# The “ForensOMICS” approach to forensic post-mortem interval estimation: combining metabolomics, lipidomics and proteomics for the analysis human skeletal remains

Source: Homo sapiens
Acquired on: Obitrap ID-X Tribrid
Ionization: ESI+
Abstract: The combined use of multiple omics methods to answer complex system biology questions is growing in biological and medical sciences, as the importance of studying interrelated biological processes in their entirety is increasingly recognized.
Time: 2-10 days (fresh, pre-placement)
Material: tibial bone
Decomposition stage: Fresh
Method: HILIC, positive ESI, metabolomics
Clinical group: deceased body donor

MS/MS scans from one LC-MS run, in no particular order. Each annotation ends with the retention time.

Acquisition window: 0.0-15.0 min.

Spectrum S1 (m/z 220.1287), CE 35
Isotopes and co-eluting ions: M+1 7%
MAIN PEAKS (above 25% of base peak) | 86.0596 [C4H8NO+ (C4H10N2O3 lost)] / 87.0437 [C4H7O2+ (C4H11N3O2 lost)] / 220.1285 [C8H18N3O4+ (precursor)]
OTHER PEAKS (below 25%) | 63.0032 / 67.0475 / 69.0332 [C4H5O+ (C4H13N3O3 lost)] / 111.0549 [C5H7N2O+ (C3H11NO3 lost)] / 128.0813 [C5H10N3O+ (C3H8O3 lost)] / 146.0916 [C5H12N3O2+ (C3H6O2 lost)]
Annotation: Ion C8H18N3O4+, likely [M+H]+ of C8H17N3O4; structure open. Observed at 7.8 min.
Candidates for C8H17N3O4 [M+H]+, with the chance of each: 0.19 NC(N)=NCCCC(=O)OCC(O)CO (in silico) | 0.04 NC(N)=NCCCC(=O)OC(CO)CO (in silico) | 0.77 not listed

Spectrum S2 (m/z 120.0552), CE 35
MAIN PEAKS (above 25% of base peak) | 120.0551 [C6H6N3+ (precursor)]
OTHER PEAKS (below 25%) | 56.0002 / 73.0610 / 93.0443 [C5H5N2+ (HCN lost)]
Annotation: Ion C6H6N3+, likely [M+H]+ of C6H5N3; structure open. Observed at 6.0 min.
Candidates for C6H5N3 [M+H]+, with the chance of each: 0.37 1H-imidazo[4,5-b]pyridine, c1cnc2nc[nH]c2c1 | 0.18 Pyrazolopyrimidine, c1cnc2ccnn2c1 | 0.05 imidazo[1,2-a]pyrazine, c1cn2ccnc2cn1 | 0.40 not listed

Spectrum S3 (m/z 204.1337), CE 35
MAIN PEAKS (above 25% of base peak) | 86.0596 [C4H8NO+ (C4H10N2O2 lost)] / 87.0436 [C4H7O2+ (C4H11N3O lost)] / 145.0489 / 146.0918 [C5H12N3O2+ (C3H6O lost)] / 204.1340 [C8H18N3O3+ (precursor)]
OTHER PEAKS (below 25%) | 55.0176 [C3H3O+ (C5H15N3O2 lost)] / 60.0555 / 72.9561 / 99.0436 [C5H7O2+ (C3H11N3O lost)] / 104.0703 [C4H10NO2+ (C4H8N2O lost)] / 129.1371 [C7H17N2+ (CHNO3 lost)] / 143.0506 / 157.1226 / 169.0957 [C8H13N2O2+ (H2O + NH3 lost)] / 193.0855 / 197.2544
Annotation: The ion is C8H18N3O3+. Observed at 5.3 min.
Candidates for C8H17N3O3 [M+H]+, with the chance of each: 0.07 NC(N)=NCCCC(=O)OCCCO (in silico) | 0.03 CC(O)COC(=O)CCCN=C(N)N (in silico) | 0.90 not listed

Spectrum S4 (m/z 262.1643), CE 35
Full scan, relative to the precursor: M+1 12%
MAIN PEAKS (above 25% of base peak) | 85.0279 [C4H5O2+ (C8H19NO3 lost)] / 262.1639 [C12H24NO5+ (precursor)]
OTHER PEAKS (below 25%) | 59.0488 [C3H7O+] / 60.0804 [C3H10N+] / 145.0488 [C6H9O4+ (C6H15NO lost)]
Annotation: Lipid: CAR 5:0;O (C12H23NO5, [M+H]+). Observed at 7.0 min.

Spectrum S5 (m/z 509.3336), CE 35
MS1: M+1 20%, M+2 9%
MAIN PEAKS (above 25% of base peak) | 184.0726 [C5H15NO4P+]
OTHER PEAKS (below 25%) | 86.0960 [C5H12N+] / 124.9990 [C2H6O4P+] / 509.3343 [C24H50N2O7P+ (precursor)]
Annotation: The ion is C24H50N2O7P+. Observed at 7.6 min.
Candidates for C24H49N2O7P [M+H]+, with the chance of each: 0.14 CCCCCCCCCCCCCCCC(=O)NC(COP(=O)([O-])OCC[N+](C)(C)C)C(=O)O | 0.86 not listed

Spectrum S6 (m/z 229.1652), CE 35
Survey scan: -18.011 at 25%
MAIN PEAKS (above 25% of base peak) | 110.0595 [C6H8NO+ (C4H13N3O lost)] / 151.1223 [C9H15N2+ (CH6N2O2 lost)] / 152.1064 [C9H14NO+ (CH7N3O lost)] / 194.1280 [C10H16N3O+ (H2O + NH3 lost)] / 211.1546 [C10H19N4O+ (H2O lost)] / 229.1653 [C10H21N4O2+ (precursor)]
OTHER PEAKS (below 25%) | 67.0027 / 68.0542 / 70.0648 [C4H8N+ (C6H13N3O2 lost)] / 71.0488 [C4H7O+ (C6H14N4O lost)] / 145.1009 / 224.0687
Annotation: The ion is C10H21N4O2+. Observed at 7.4 min.

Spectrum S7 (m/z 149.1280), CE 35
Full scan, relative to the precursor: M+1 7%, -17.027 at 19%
MAIN PEAKS (above 25% of base peak) | 71.0726 / 88.0752 [C4H10NO+ (C2H7NO lost)]
OTHER PEAKS (below 25%) | 56.0491 [C3H6N+ (C3H11NO2 lost)] / 58.0648 [C3H8N+ (C3H9NO2 lost)] / 72.0804 [C4H10N+ (C2H7NO2 lost)]
Annotation: The ion is C6H17N2O2+. Observed at 6.2 min.

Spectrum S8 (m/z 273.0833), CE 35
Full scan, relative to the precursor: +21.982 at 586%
MAIN PEAKS (above 25% of base peak) | 137.0452 [C5H5N4O+ (C5H4N4O lost)]
Annotation: The ion is C10H9N8O2+. Class: Imidazopyrimidines. Observed at 5.1 min.

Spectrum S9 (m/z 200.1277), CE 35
MAIN PEAKS (above 25% of base peak) | 70.0647 [C4H8N+ (C6H10O3 lost)] / 140.1063 [C8H14NO+ (C2H4O2 lost)] / 200.1274 [C10H18NO3+ (precursor)]
OTHER PEAKS (below 25%) | 57.0334 [C3H5O+ (C7H13NO2 lost)] / 57.0696 [C4H9+ (C6H9NO3 lost)] / 67.0538 [C5H7+ (C5H11NO3 lost)] / 74.0960 [C4H12N+ (C6H6O3 lost)] / 88.0751 [C4H10NO+ (C6H8O2 lost)] / 95.0486 [C6H7O+ (C4H11NO2 lost)] / 141.1016 / 182.1167 [C10H16NO2+ (H2O lost)] / 192.9251
Annotation: The ion is C10H18NO3+. Observed at 7.6 min.

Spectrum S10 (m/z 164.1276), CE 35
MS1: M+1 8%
MAIN PEAKS (above 25% of base peak) | 58.0648 [C3H8N+ (C4H10O3 lost)] / 102.0908 [C5H12NO+ (C2H6O2 lost)] / 120.1014 [C5H14NO2+ (C2H4O lost)] / 164.1275 [C7H18NO3+ (precursor)]
OTHER PEAKS (below 25%) | 88.0752 [C4H10NO+ (C3H8O2 lost)] / 118.0854 [C5H12NO2+ (C2H6O lost)]
Annotation: The ion is C7H18NO3+. Observed at 7.6 min.

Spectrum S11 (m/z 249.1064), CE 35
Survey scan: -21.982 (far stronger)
MAIN PEAKS (above 25% of base peak) | 136.0476 [C4H7N3NaO+ (C4H7N3O lost)]
Annotation: The ion is C8H14N6NaO2+. Another ion of the same compound would help confirm this. Observed at 5.2 min.

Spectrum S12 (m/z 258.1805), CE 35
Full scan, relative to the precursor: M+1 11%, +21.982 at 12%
MAIN PEAKS (above 25% of base peak) | 86.0595 [C4H8NO+ (C8H16N2O2 lost)] / 86.0961 [C5H12N+ (C7H12N2O3 lost)] / 88.0753 [C4H10NO+ (C8H14N2O2 lost)] / 145.0966 [C6H13N2O2+ (C6H11NO lost)]
OTHER PEAKS (below 25%) | 70.0648 [C4H8N+ (C8H16N2O3 lost)] / 143.1173 [C7H15N2O+ (C5H9NO2 lost)] / 165.0637 / 183.0796 / 219.7437 / 224.9503 / 226.8509 / 246.8580
Annotation: Ion C12H24N3O3+, likely [M+H]+ of C12H23N3O3; structure open. Class: Carboxylic acids and derivatives. Observed at 7.9 min.
Candidates for C12H23N3O3 [M+H]+, with the chance of each: 0.14 CC(C)CC(N)C(=O)NCC(=O)N1CCOCC1 (in silico) | 0.04 2-amino-3-methyl-N-(2-morpholin-4-yl-2-oxoethyl)pentanamide, CCC(C)C(N)C(=O)NCC(=O)N1CCOCC1 | 0.82 not listed

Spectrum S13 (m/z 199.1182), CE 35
MAIN PEAKS (above 25% of base peak) | 74.0961 [C4H12N+ (C4H3N3O2 lost)] / 86.0596 [C4H8NO+ (C4H7N3O lost)] / 100.0753 [C5H10NO+ (C3H5N3O lost)] / 154.0968 [C7H12N3O+ (CH3NO lost)] / 182.0919 [C8H12N3O2+ (NH3 lost)]
OTHER PEAKS (below 25%) | 55.0539 [C4H7+ (C4H8N4O2 lost)] / 72.0441 [C3H6NO+ (C5H9N3O lost)] / 83.0850 [C6H11+ (C2H4N4O2 lost)] / 88.8601 / 94.0486 / 95.1196 / 99.0385 / 137.0704 [C7H9N2O+ (CH6N2O lost)] / 150.9178 / 153.1874 / 153.8973 / 199.1183 [C8H15N4O2+ (precursor)]
Annotation: The ion is C8H15N4O2+. Observed at 6.5 min.

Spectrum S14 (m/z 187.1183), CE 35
MAIN PEAKS (above 25% of base peak) | 88.0211 / 100.0752 [C5H10NO+ (C2H5N3O lost)] / 118.9669 / 119.9746
OTHER PEAKS (below 25%) | 55.0540 [C4H7+ (C3H8N4O2 lost)] / 57.0094 / 57.0697 [C4H9+ (C3H6N4O2 lost)] / 60.9378 / 76.9577 / 82.0647 [C5H8N+ (C2H7N3O2 lost)] / 83.0853 / 100.9564 / 101.0593 [C5H9O2+ (C2H6N4 lost)] / 110.8808 / 141.1129 [C6H13N4+ (CH2O2 lost)] / 159.1233 [C6H15N4O+ (CO lost)] / 160.1074 [C6H14N3O2+ (HCN lost)]
Annotation: The ion is C7H15N4O2+. Observed at 5.9 min.

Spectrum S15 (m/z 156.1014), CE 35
MAIN PEAKS (above 25% of base peak) | 58.0649 [C3H8N+ (C5H6O2 lost)] / 84.0804 [C5H10N+ (C3H4O2 lost)] / 91.0540 [C7H7+ (CH7NO2 lost)] / 93.0694 [C7H9+ (CH5NO2 lost)] / 110.0959 [C7H12N+ (CH2O2 lost)] / 111.0912 / 138.0908 [C8H12NO+ (H2O lost)] / 156.1013 [C8H14NO2+ (precursor)]
OTHER PEAKS (below 25%) | 55.0540 [C4H7+ (C4H7NO2 lost)] / 95.0487 [C6H7O+ (C2H7NO lost)] / 96.0805 [C6H10N+ (C2H4O2 lost)]
Annotation: The ion is C8H14NO2+. Observed at 6.0 min.

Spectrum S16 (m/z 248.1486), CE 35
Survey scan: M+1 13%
MAIN PEAKS (above 25% of base peak) | 85.0280 [C4H5O2+ (C7H17NO3 lost)] / 248.1485 [C11H22NO5+ (precursor)]
OTHER PEAKS (below 25%) | 60.0804 [C3H10N+ (C8H12O5 lost)] / 103.0385 [C4H7O3+ (C7H15NO2 lost)] / 144.1013 [C7H14NO2+ (C4H8O3 lost)] / 189.0751 [C8H13O5+ (C3H9N lost)]
Annotation: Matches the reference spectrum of CAR 4:0;O: C11H21NO5, ion [M+H]+. Observed at 7.7 min.

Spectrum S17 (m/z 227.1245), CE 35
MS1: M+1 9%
MAIN PEAKS (above 25% of base peak) | 114.0657 [C4H8N3O+ (C4H7N3O lost)]
Annotation: The ion is C8H15N6O2+. Observed at 5.1 min.

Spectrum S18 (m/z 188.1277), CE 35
MAIN PEAKS (above 25% of base peak) | 58.0648 [C3H8N+ (C6H10O3 lost)] / 114.0908 [C6H12NO+ (C3H6O2 lost)] / 188.1274 [C9H18NO3+ (precursor)]
OTHER PEAKS (below 25%) | 53.8995 / 57.9072 / 59.0549 / 86.0961 [C5H12N+ (C4H6O3 lost)] / 102.1357 / 103.9953 / 143.1171
Annotation: The ion is C9H18NO3+. Observed at 7.8 min.
Candidates for C9H18NO3 [M]+, with the chance of each: 0.11 CC(=O)OC1CC[N+](C)(C)CCO1 (in silico) | 0.04 COC(=O)C1(O)CC[N+](C)(C)CC1 (in silico) | 0.85 not listed

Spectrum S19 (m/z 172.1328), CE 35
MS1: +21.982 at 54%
MAIN PEAKS (above 25% of base peak) | 172.1325 [C9H18NO2+ (precursor)]
OTHER PEAKS (below 25%) | 52.0587 / 55.0539 [C4H7+ (C5H11NO2 lost)] / 58.0648 [C3H8N+ (C6H10O2 lost)] / 62.0287 / 63.0153 / 69.9723 / 72.0441 [C3H6NO+ (C6H12O lost)] / 98.0960 [C6H12N+ (C3H6O2 lost)] / 106.8675 / 109.9279 / 122.9828
Annotation: The ion is C9H18NO2+. Observed at 5.8 min.
Candidates for C9H17NO2 [M+H]+, with the chance of each: 0.12 ethyl (3S)-1-methylpiperidine-3-carboxylate, CCOC(=O)C1CCCN(C)C1 | 0.88 not listed

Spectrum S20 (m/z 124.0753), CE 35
MAIN PEAKS (above 25% of base peak) | 80.0490 [C5H6N+ (C2H4O lost)] / 124.0752 [C7H10NO+ (precursor)]
OTHER PEAKS (below 25%) | 66.0291 / 67.0438 / 83.0600 / 101.0331 / 108.1143 / 112.0388
Annotation: The ion is C7H10NO+. Observed at 5.6 min.

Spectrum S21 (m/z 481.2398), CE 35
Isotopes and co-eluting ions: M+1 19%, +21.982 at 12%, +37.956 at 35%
MAIN PEAKS (above 25% of base peak) | 70.0647 [C4H8N+] / 98.0596 [C5H8NO+] / 126.0545 [C6H8NO2+] / 186.1230 [C8H16N3O2+] / 211.1067 [C10H15N2O3+] / 239.1019 [C11H15N2O4+] / 296.1233 [C13H18N3O5+ (C8H15N3O2 lost)] / 393.1765 / 453.2454 / 464.2119 [C21H30N5O7+ (NH3 lost)]
OTHER PEAKS (below 25%) | 75.0645 / 119.0760 / 136.9829 / 164.9771 [C2HN2O7+] / 278.1133 [C15H18O5+•] / 463.2271 [C21H31N6O6+ (H2O lost)]
Annotation: Ion C21H33N6O7+, likely [M+H]+ of C21H32N6O7; structure open. Observed at 8.3 min.
Candidates for C21H32N6O7 [M+H]+, with the chance of each: 0.22 CC(NC(=O)C1CCCN1C(=O)CNC(=O)C1CC(O)CN1C(=O)C1CCCN1C=O)C(N)=O (in silico) | 0.78 not listed

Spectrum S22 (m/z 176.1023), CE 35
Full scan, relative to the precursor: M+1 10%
MAIN PEAKS (above 25% of base peak) | 56.0492 [C3H6N+ (C3H8N2O3 lost)] / 84.0440 [C4H6NO+ (C2H8N2O2 lost)] / 117.0540 [C5H9O3+ (CH5N3 lost)] / 176.1024 [C6H14N3O3+ (precursor)]
OTHER PEAKS (below 25%) | 75.0671 / 85.0282 [C4H5O2+ (C2H9N3O lost)] / 99.0435 [C5H7O2+ (CH7N3O lost)] / 102.0546 [C4H8NO2+ (C2H6N2O lost)] / 116.0701 [C5H10NO2+ (CH4N2O lost)] / 159.0758 [C6H11N2O3+ (NH3 lost)]
Annotation: Ion C6H14N3O3+, likely [M+H]+ of C6H13N3O3; structure open. Class: Carboxylic acids and derivatives. Observed at 6.0 min.
Candidates for C6H13N3O3 [M+H]+, with the chance of each: 0.13 COC(=O)CC(O)CN=C(N)N (in silico) | 0.87 not listed

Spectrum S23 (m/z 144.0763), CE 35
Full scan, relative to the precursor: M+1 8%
MAIN PEAKS (above 25% of base peak) | 56.0492 [C3H6N+ (C2H4N2O2 lost)] / 74.0596 [C3H8NO+ (C2H2N2O lost)] / 114.0656 [C4H8N3O+ (CH2O lost)] / 144.0761 [C5H10N3O2+ (precursor)]
OTHER PEAKS (below 25%) | 54.9568 / 57.0332 [C3H5O+ (C2H5N3O lost)] / 57.9344 / 64.0711 / 116.0812 [C4H10N3O+ (CO lost)] / 116.9712 / 117.9793 / 120.9643 / 123.9021 / 126.0656 [C5H8N3O+ (H2O lost)]
Annotation: Ion C5H10N3O2+, likely [M+H]+ of C5H9N3O2; structure open. Observed at 7.1 min.

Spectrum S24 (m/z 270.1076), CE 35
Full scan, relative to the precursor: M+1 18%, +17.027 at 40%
MAIN PEAKS (above 25% of base peak) | 114.0544 [C5H8NO2+ (C6H8N2O3 lost)] / 142.0493 [C6H8NO3+ (C5H8N2O2 lost)] / 171.0757 [C7H11N2O3+ (C4H5NO2 lost)] / 199.0706 [C8H11N2O4+ (C3H5NO lost)]
OTHER PEAKS (below 25%) | 190.9243
Annotation: The ion is C11H16N3O5+. Observed at 7.3 min.

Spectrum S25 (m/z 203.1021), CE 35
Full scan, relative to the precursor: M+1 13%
MAIN PEAKS (above 25% of base peak) | 68.0492 [C4H6N+ (C4H9NO4 lost)] / 86.0597 [C4H8NO+ (C4H7NO3 lost)]
OTHER PEAKS (below 25%) | 66.8992 / 107.1386 / 135.8360 / 158.9155 / 203.1021 [C8H15N2O4+ (precursor)]
Annotation: The ion is C8H15N2O4+. Class: Carboxylic acids and derivatives. Observed at 7.0 min.
Candidates for C8H14N2O4 [M+H]+, with the chance of each: 0.28 Hydroxyprolyl-Alanine, CC(NC(=O)C1CC(O)CN1)C(=O)O | 0.15 H-Ala-Hyp-OH, CC(N)C(=O)N1CC(O)CC1C(=O)O | 0.57 not listed
